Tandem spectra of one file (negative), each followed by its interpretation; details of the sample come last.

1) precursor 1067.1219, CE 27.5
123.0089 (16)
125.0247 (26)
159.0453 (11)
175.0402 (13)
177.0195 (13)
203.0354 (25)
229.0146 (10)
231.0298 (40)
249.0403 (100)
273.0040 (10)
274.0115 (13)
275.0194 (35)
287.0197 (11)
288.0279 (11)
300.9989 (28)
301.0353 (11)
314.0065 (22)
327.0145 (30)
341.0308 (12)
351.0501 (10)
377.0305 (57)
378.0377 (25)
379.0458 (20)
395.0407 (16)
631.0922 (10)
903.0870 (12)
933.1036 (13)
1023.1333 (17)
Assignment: Likely formula C46H36O30 ([M-H]-, ion C46H35O30-). Likely class: Tannins.
Structure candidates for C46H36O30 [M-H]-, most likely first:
  O=C1OCC2OC(=O)c3cc(O)c(O)c(O)c3-c3c(O)c(O)c(O)c4c3C(=O)OC(C2OC(=O)c2cc(O)c(O)c(O)c2-c2c1cc(O)c(O)c2O)C1OC(=O)c2c-4c(O)c(O)c(O)c2C1C(O)C(O)C(O)C(O)CO, p=0.12
  O=C(OC1COC(=O)c2cc(O)c(O)c(O)c2-c2c(cc(O)c(O)c2O)C(=O)OC1C1OC(=O)c2cc(O)c(O)c(O)c2-c2c(O)c(O)c(O)c3c2C(=O)OC1C3C1(O)OCC(O)C(O)C1O)c1cc(O)c(O)c(O)c1, p=0.04
  none of these, p=0.84
Annotated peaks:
  1023.1333 C45H35O28- (loss of CO2)
  933.1036 C42H29O25-
  395.0407 C20H11O9-
  379.0458 C20H11O8-
  341.0308 C17H9O8-
  301.0353 C15H9O7-
  288.0279 C14H8O7-•
  275.0194 C13H7O7-
  249.0403 C12H9O6-
  231.0298 C12H7O5-
  203.0354 C11H7O4-
  177.0195 C9H5O4-
  175.0402 C10H7O3-
  159.0453 C10H7O2-
  125.0247 C6H5O3-

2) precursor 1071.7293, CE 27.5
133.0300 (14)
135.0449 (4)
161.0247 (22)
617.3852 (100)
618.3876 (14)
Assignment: Unassigned.

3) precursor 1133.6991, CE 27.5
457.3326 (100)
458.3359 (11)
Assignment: Unknown.

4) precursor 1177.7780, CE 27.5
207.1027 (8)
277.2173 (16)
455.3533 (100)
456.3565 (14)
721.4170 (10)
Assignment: No annotation.

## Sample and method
Organism listed for the study: Callistemon rigidus
MS platform: Q Exactive
Title: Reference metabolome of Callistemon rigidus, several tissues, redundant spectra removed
